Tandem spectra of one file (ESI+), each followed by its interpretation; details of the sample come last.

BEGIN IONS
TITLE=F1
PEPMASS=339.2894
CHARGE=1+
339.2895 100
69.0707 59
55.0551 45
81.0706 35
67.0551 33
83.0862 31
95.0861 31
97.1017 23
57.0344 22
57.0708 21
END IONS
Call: C21H39O3+; most likely C21H40O4 as [M+H-H2O]+. No structure assigned. Confidence 0.97. CE 27.5.
Annotated peaks: 339.2895: precursor; 97.1017: C7H13+; 95.0861: C7H11+; 83.0862: C6H11+; 81.0706: C6H9+; 69.0707: C5H9+; 67.0551: C5H7+; 57.0708: C4H9+; 57.0344: C3H5O+; 55.0551: C4H7+

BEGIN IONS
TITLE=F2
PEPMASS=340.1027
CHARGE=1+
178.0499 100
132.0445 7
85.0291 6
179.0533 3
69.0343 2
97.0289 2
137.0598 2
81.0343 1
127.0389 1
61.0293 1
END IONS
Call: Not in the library, but it fragments like Esculin (O=c1ccc2cc(OC3OC(CO)C(O)C(O)C3O)c(O)cc2o1) offset by -0.9840 = +HN -O. (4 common, 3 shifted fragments) Formula C15H17NO8, [M+H]+. The scaffold is a hypothesis. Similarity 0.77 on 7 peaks. CE 27.5.
Annotated peaks: 178.0499: C9H8NO3+; 132.0445: C8H6NO+; 97.0289: C5H5O2+; 85.0291: C4H5O2+; 69.0343: C4H5O+; 61.0293: C2H5O2+

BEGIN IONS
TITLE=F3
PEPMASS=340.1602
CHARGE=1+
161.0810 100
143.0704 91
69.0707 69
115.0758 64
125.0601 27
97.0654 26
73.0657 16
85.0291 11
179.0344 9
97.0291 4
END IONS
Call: C13H26NO9+; most likely C13H22O9 as [M+NH4]+. No structure assigned. Confidence 0.99. CE 27.5.
Ranked candidates for C13H22O9 [M+NH4]+: O=C(O)CCCCCC(=O)OC1OC(CO)C(O)C(O)C1O (in silico) (0.18); none of these (0.82)
Annotated peaks: 179.0344: C9H7O4+; 161.0810: C7H13O4+; 143.0704: C7H11O3+; 125.0601: C7H9O2+; 115.0758: C6H11O2+; 97.0654: C6H9O+; 97.0291: C5H5O2+; 85.0291: C4H5O2+; 73.0657: C4H9O+; 69.0707: C5H9+

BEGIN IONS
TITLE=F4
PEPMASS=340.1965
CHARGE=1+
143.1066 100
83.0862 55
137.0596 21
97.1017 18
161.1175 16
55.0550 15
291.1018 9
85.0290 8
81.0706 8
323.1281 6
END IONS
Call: C14H30NO8+; most likely C14H26O8 as [M+NH4]+. No structure assigned. Confidence 0.94. CE 27.5.
Annotated peaks: 161.1175: C8H17O3+; 143.1066: C8H15O2+; 137.0596: C8H9O2+; 97.1017: C7H13+; 85.0290: C4H5O2+; 83.0862: C6H11+; 81.0706: C6H9+; 55.0550: C4H7+

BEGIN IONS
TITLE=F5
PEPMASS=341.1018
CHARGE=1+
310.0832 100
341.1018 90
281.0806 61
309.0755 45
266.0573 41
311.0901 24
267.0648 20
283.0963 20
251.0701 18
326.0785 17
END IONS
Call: The ion is C19H17O6+. Confidence 1.00. CE 27.5.
Annotated peaks: 341.1018: precursor; 326.0785: C18H14O6+•; 310.0832: C18H14O5+•; 309.0755: C18H13O5+ loss of CH4O; 283.0963: C17H15O4+ loss of C2H2O2; 281.0806: C17H13O4+ loss of C2H4O2; 267.0648: C16H11O4+ loss of C3H6O2; 266.0573: C16H10O4+•; 251.0701: C16H11O3+ loss of C3H6O3

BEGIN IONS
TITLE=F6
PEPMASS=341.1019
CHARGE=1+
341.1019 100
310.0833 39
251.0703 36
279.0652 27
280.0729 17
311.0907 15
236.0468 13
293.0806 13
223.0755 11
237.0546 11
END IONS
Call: The ion is C19H17O6+. Confidence 1.00. CE 27.5.
Annotated peaks: 341.1019: precursor; 310.0833: C18H14O5+•; 293.0806: C18H13O4+ loss of CH4O2; 280.0729: C17H12O4+•; 279.0652: C17H11O4+ loss of C2H6O2; 251.0703: C16H11O3+ loss of C3H6O3; 237.0546: C15H9O3+; 236.0468: C15H8O3+•; 223.0755: C15H11O2+

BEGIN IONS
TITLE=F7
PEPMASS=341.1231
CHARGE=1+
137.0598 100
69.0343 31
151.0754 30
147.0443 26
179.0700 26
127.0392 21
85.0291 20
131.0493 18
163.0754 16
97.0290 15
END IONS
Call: The ion is C16H21O8+. Confidence 1.00. CE 27.5.
Annotated peaks: 179.0700: C10H11O3+; 163.0754: C10H11O2+; 151.0754: C9H11O2+; 147.0443: C9H7O2+; 137.0598: C8H9O2+; 131.0493: C9H7O+; 127.0392: C6H7O3+; 97.0290: C5H5O2+; 85.0291: C4H5O2+; 69.0343: C4H5O+

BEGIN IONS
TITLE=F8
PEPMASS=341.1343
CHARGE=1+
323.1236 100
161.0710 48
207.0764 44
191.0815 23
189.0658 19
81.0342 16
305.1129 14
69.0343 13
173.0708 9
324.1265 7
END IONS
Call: C15H21N2O7+; most likely C15H20N2O7 as [M+H]+. No structure assigned. Confidence 0.98. CE 27.5.
Annotated peaks: 323.1236: C15H19N2O6+ loss of H2O; 305.1129: C15H17N2O5+ loss of 2 H2O; 207.0764: C10H11N2O3+; 191.0815: C10H11N2O2+; 189.0658: C10H9N2O2+; 173.0708: C10H9N2O+; 161.0710: C9H9N2O+; 81.0342: C5H5O+; 69.0343: C4H5O+

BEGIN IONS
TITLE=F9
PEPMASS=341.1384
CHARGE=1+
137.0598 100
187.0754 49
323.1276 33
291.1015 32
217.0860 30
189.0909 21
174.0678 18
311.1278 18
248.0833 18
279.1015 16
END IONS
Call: The ion is C20H21O5+. Confidence 1.00. CE 27.5.
Annotated peaks: 323.1276: C20H19O4+ loss of H2O; 311.1278: C19H19O4+ loss of CH2O; 291.1015: C19H15O3+ loss of CH6O2; 279.1015: C18H15O3+ loss of C2H6O2; 248.0833: C17H12O2+•; 217.0860: C13H13O3+; 189.0909: C12H13O2+; 187.0754: C12H11O2+; 174.0678: C11H10O2+•; 137.0598: C8H9O2+

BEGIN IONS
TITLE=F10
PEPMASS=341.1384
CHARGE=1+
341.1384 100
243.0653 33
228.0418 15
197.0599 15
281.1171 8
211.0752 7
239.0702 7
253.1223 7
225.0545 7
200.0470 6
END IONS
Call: The ion is C20H21O5+. Confidence 1.00. CE 27.5.
Annotated peaks: 341.1384: precursor; 281.1171: C18H17O3+ loss of C2H4O2; 253.1223: C17H17O2+ loss of C3H4O3; 243.0653: C14H11O4+ loss of C6H10O; 239.0702: C15H11O3+; 228.0418: C13H8O4+•; 225.0545: C14H9O3+; 211.0752: C14H11O2+; 200.0470: C12H8O3+•; 197.0599: C13H9O2+

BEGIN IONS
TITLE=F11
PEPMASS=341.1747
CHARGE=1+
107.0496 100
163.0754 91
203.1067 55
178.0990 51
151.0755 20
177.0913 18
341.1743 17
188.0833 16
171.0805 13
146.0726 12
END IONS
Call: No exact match. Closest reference: 4-[(1S,2S)-1-hydroxy-2-[2-methoxy-4-[(E)-prop-1-enyl]phenoxy]propyl]-2-methoxyphenol, CC=Cc1ccc(OC(C)C(O)c2ccc(O)c(OC)c2)c(OC)c1 ([M+H-H2O]+ 327.1591), shifted by +14.0157 (+CH2). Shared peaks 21, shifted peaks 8. That gives C21H25O4+. Likely change: one more CH2 (methylated form or homolog). The formula is firmer than the structure. CE 27.5.
Annotated peaks: 341.1743: precursor; 203.1067: C13H15O2+; 188.0833: C12H12O2+•; 178.0990: C11H14O2+•; 177.0913: C11H13O2+; 171.0805: C12H11O+; 163.0754: C10H11O2+; 151.0755: C9H11O2+; 146.0726: C10H10O+•; 107.0496: C7H7O+

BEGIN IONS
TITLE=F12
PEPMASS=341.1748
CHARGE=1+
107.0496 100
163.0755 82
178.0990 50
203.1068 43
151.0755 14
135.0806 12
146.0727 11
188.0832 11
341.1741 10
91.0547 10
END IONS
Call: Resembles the [M+H-H2O]+ spectrum of 4-[(1S,2S)-1-hydroxy-2-[2-methoxy-4-[(E)-prop-1-enyl]phenoxy]propyl]-2-methoxyphenol (CC=Cc1ccc(OC(C)C(O)c2ccc(O)c(OC)c2)c(OC)c1, m/z 327.1591); the precursor differs by +CH2. (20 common, 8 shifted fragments) Ion formula C21H25O4+. Reads as one more CH2 (methylated form or homolog). The link is tentative. CE 27.5.
Annotated peaks: 341.1741: precursor; 203.1068: C13H15O2+; 188.0832: C12H12O2+•; 178.0990: C11H14O2+•; 163.0755: C10H11O2+; 151.0755: C9H11O2+; 146.0727: C10H10O+•; 135.0806: C9H11O+; 107.0496: C7H7O+; 91.0547: C7H7+

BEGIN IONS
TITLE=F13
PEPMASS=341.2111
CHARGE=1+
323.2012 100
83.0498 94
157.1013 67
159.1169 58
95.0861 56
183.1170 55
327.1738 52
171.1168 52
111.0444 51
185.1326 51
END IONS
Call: The ion is C22H29O3+. Confidence 0.99. CE 27.5.
Ranked candidates for C22H30O4 [M+H-H2O]+: Indoxamycin D, CC=C(CO)C1OC2C(C)=CC(C)(C=CC(=O)O)C3C(C)=CC1(C)C23C (0.12); Indoxamycin E, CC(=CCO)C1OC2C(C)=CC(C)(C=CC(=O)O)C3C(C)=CC1(C)C23C (0.05); Indoxamycin C, CC=C(C)C1OC2C(CO)=CC(C)(C=CC(=O)O)C3C(C)=CC1(C)C23C (0.04); none of these (0.79)
Annotated peaks: 323.2012: C22H27O2+ loss of H2O; 185.1326: C14H17+; 183.1170: C14H15+; 171.1168: C13H15+; 159.1169: C12H15+; 157.1013: C12H13+; 111.0444: C6H7O2+; 95.0861: C7H11+; 83.0498: C5H7O+

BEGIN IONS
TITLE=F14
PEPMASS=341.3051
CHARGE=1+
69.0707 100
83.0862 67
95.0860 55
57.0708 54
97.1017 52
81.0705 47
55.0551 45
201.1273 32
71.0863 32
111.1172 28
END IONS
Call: The ion is C21H41O3+. Confidence 1.00. CE 27.5.
Annotated peaks: 111.1172: C8H15+; 97.1017: C7H13+; 95.0860: C7H11+; 83.0862: C6H11+; 81.0705: C6H9+; 71.0863: C5H11+; 69.0707: C5H9+; 57.0708: C4H9+; 55.0551: C4H7+

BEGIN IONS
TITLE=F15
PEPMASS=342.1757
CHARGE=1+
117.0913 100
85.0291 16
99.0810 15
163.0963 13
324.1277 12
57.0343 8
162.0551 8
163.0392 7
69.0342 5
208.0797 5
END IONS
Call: C13H28NO9+; most likely C13H24O9 as [M+NH4]+. No structure assigned. Confidence 0.95. CE 27.5.
Annotated peaks: 163.0963: C7H15O4+; 163.0392: C9H7O3+; 162.0551: C9H8NO2+; 117.0913: C6H13O2+; 99.0810: C6H11O+; 85.0291: C4H5O2+; 69.0342: C4H5O+; 57.0343: C3H5O+

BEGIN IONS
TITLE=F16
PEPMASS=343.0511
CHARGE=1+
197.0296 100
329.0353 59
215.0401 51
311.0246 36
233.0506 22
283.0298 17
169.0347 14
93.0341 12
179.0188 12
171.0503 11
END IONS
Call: Level 4: C10H15O13+. CE 27.5.
Annotated peaks: 329.0353: C9H13O13+ loss of CH2; 311.0246: C9H11O12+ loss of CH4O; 283.0298: C8H11O11+ loss of C2H4O2; 215.0401: C5H11O9+; 197.0296: C5H9O8+; 179.0188: C5H7O7+; 171.0503: C4H11O7+; 169.0347: C4H9O7+; 93.0341: C6H5O+

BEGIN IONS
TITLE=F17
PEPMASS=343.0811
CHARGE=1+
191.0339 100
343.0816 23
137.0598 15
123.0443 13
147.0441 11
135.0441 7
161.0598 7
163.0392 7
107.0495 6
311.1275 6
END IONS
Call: C18H15O7+; most likely C18H14O7 as [M+H]+. No structure assigned. Confidence 0.94. CE 27.5.
Ranked candidates for C18H14O7 [M+H]+: O=c1ccc2c(O)cc3c(c2o1)CC(O)C(c1ccc(O)c(O)c1)O3 (0.14); Phyllocoumarin, O=c1ccc2c3c(c(O)cc2o1)CC(O)C(c1ccc(O)c(O)c1)O3 (0.10); none of these (0.76)
Annotated peaks: 343.0816: precursor; 191.0339: C10H7O4+; 163.0392: C9H7O3+; 161.0598: C10H9O2+; 147.0441: C9H7O2+; 137.0598: C8H9O2+; 135.0441: C8H7O2+; 123.0443: C7H7O2+; 107.0495: C7H7O+

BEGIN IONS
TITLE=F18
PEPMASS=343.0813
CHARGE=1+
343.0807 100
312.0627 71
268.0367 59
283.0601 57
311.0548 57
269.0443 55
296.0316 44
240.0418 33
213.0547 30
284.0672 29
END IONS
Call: The ion is C18H15O7+. Confidence 1.00. CE 27.5.
Annotated peaks: 343.0807: precursor; 312.0627: C17H12O6+•; 311.0548: C17H11O6+ loss of CH4O; 283.0601: C16H11O5+ loss of C2H4O2; 269.0443: C15H9O5+ loss of C3H6O2; 268.0367: C15H8O5+•; 240.0418: C14H8O4+•; 213.0547: C13H9O3+

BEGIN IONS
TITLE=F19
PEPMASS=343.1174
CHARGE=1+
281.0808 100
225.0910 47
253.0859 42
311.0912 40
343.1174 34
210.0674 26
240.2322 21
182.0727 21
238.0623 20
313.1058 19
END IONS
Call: The ion is C19H19O6+. Confidence 0.99. CE 27.5.
Annotated peaks: 343.1174: precursor; 311.0912: C18H15O5+ loss of CH4O; 281.0808: C17H13O4+ loss of C2H6O2; 253.0859: C16H13O3+ loss of C3H6O3; 238.0623: C15H10O3+•; 225.0910: C15H13O2+; 210.0674: C14H10O2+•; 182.0727: C13H10O+•

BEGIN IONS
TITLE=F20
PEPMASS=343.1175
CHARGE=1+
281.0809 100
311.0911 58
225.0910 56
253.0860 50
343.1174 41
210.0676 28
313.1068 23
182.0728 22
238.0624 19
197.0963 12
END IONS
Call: The ion is C19H19O6+. Confidence 0.99. CE 27.5.
Annotated peaks: 343.1174: precursor; 313.1068: C18H17O5+ loss of CH2O; 311.0911: C18H15O5+ loss of CH4O; 281.0809: C17H13O4+ loss of C2H6O2; 253.0860: C16H13O3+ loss of C3H6O3; 238.0624: C15H10O3+•; 225.0910: C15H13O2+; 210.0676: C14H10O2+•; 197.0963: C14H13O+; 182.0728: C13H10O+•

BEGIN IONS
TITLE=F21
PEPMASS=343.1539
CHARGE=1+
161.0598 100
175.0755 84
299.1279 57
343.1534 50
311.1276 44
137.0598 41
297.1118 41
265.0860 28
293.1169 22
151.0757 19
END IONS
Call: The ion is C20H23O5+. Confidence 1.00. CE 27.5.
Annotated peaks: 343.1534: precursor; 311.1276: C19H19O4+ loss of CH4O; 299.1279: C18H19O4+ loss of C2H4O; 297.1118: C18H17O4+ loss of C2H6O; 293.1169: C19H17O3+ loss of CH6O2; 265.0860: C17H13O3+ loss of C3H10O2; 175.0755: C11H11O2+; 161.0598: C10H9O2+; 151.0757: C9H11O2+; 137.0598: C8H9O2+

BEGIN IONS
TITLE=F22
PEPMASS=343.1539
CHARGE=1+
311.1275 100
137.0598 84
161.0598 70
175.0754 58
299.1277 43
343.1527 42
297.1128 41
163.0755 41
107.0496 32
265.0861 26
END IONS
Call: The ion is C20H23O5+. Confidence 1.00. CE 27.5.
Annotated peaks: 343.1527: precursor; 311.1275: C19H19O4+ loss of CH4O; 299.1277: C18H19O4+ loss of C2H4O; 297.1128: C18H17O4+ loss of C2H6O; 265.0861: C17H13O3+ loss of C3H10O2; 175.0754: C11H11O2+; 163.0755: C10H11O2+; 161.0598: C10H9O2+; 137.0598: C8H9O2+; 107.0496: C7H7O+

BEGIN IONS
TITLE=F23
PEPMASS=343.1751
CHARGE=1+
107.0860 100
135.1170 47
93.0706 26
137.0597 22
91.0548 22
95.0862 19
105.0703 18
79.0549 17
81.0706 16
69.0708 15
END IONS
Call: The ion is C17H27O7+. Confidence 1.00. CE 27.5.
Annotated peaks: 137.0597: C8H9O2+; 135.1170: C10H15+; 107.0860: C8H11+; 105.0703: C8H9+; 95.0862: C7H11+; 93.0706: C7H9+; 91.0548: C7H7+; 81.0706: C6H9+; 79.0549: C6H7+; 69.0708: C5H9+

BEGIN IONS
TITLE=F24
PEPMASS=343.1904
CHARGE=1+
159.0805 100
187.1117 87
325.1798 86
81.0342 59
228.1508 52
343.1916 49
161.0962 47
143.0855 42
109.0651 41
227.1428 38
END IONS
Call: The ion is C21H27O4+. Confidence 1.00. CE 27.5.
Annotated peaks: 343.1916: precursor; 325.1798: C21H25O3+ loss of H2O; 228.1508: C16H20O+•; 227.1428: C16H19O+; 187.1117: C13H15O+; 161.0962: C11H13O+; 159.0805: C11H11O+; 143.0855: C11H11+; 109.0651: C7H9O+; 81.0342: C5H5O+

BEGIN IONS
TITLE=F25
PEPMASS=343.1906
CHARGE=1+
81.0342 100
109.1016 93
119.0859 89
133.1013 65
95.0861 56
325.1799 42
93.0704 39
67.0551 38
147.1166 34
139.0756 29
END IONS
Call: The ion is C21H27O4+. Confidence 1.00. CE 27.5.
Annotated peaks: 325.1799: C21H25O3+ loss of H2O; 147.1166: C11H15+; 139.0756: C8H11O2+; 133.1013: C10H13+; 119.0859: C9H11+; 109.1016: C8H13+; 95.0861: C7H11+; 93.0704: C7H9+; 81.0342: C5H5O+; 67.0551: C5H7+

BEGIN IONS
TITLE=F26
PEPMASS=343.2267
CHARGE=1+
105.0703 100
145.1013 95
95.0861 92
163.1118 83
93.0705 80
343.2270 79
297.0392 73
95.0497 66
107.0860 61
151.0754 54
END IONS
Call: The ion is C22H31O3+. Confidence 1.00. CE 27.5.
Annotated peaks: 343.2270: precursor; 163.1118: C11H15O+; 151.0754: C9H11O2+; 145.1013: C11H13+; 107.0860: C8H11+; 105.0703: C8H9+; 95.0861: C7H11+; 95.0497: C6H7O+; 93.0705: C7H9+

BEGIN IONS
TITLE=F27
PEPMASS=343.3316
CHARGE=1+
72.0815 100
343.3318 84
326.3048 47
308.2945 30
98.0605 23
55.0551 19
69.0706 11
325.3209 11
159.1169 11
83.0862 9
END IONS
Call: C20H43N2O2+; most likely C20H42N2O2 as [M+H]+. No structure assigned. Confidence 0.93. CE 27.5.
Ranked candidates for C20H42N2O2 [M+H]+: 3-hydroxyhexadecanoyl putrescine, CCCCCCCCCCCCCC(O)CC(=O)NCCCCN (in silico) (0.06); CCCCCCCCCCCCCCC(O)CC(=O)NCCCN (in silico) (0.03); none of these (0.91)
Annotated peaks: 343.3318: precursor; 325.3209: C20H41N2O+ loss of H2O; 308.2945: C20H38NO+ loss of H2O + NH3; 159.1169: C12H15+; 98.0605: C5H8NO+; 83.0862: C6H11+; 72.0815: C4H10N+; 69.0706: C5H9+; 55.0551: C4H7+

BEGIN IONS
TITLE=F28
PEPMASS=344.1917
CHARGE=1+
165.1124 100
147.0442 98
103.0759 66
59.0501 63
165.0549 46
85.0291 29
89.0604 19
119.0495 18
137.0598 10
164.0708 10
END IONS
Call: C13H30NO9+; most likely C13H26O9 as [M+NH4]+. No structure assigned. Confidence 0.99. CE 27.5.
Ranked candidates for C13H26O9 [M+NH4]+: COCCOCCOCCOC1OC(CO)C(O)C(O)C1O (in silico) (0.21); none of these (0.79)
Annotated peaks: 165.1124: C7H17O4+; 165.0549: C9H9O3+; 164.0708: C9H10NO2+; 147.0442: C9H7O2+; 137.0598: C8H9O2+; 119.0495: C8H7O+; 103.0759: C5H11O2+; 89.0604: C4H9O2+; 85.0291: C4H5O2+; 59.0501: C3H7O+

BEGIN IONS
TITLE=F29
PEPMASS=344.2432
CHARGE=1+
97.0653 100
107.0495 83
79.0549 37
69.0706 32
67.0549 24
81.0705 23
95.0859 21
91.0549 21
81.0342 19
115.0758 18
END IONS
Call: C18H34NO5+; most likely C18H30O5 as [M+NH4]+. No structure assigned. Confidence 0.94. CE 27.5.
Annotated peaks: 115.0758: C6H11O2+; 107.0495: C7H7O+; 97.0653: C6H9O+; 95.0859: C7H11+; 91.0549: C7H7+; 81.0705: C6H9+; 81.0342: C5H5O+; 79.0549: C6H7+; 69.0706: C5H9+; 67.0549: C5H7+

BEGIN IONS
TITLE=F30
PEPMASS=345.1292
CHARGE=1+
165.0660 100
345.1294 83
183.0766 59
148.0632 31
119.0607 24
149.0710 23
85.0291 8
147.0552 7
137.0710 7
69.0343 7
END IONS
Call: C14H21N2O8+; most likely C14H20N2O8 as [M+H]+. No structure assigned. Confidence 0.96. CE 27.5.
Annotated peaks: 345.1294: precursor; 183.0766: C8H11N2O3+; 165.0660: C8H9N2O2+; 149.0710: C8H9N2O+; 148.0632: C8H8N2O+•; 147.0552: C8H7N2O+; 137.0710: C7H9N2O+; 119.0607: C7H7N2+; 85.0291: C4H5O2+; 69.0343: C4H5O+

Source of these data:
Species named by the depositors: Schisandra chinensis
MS platform: Q Exactive
Study: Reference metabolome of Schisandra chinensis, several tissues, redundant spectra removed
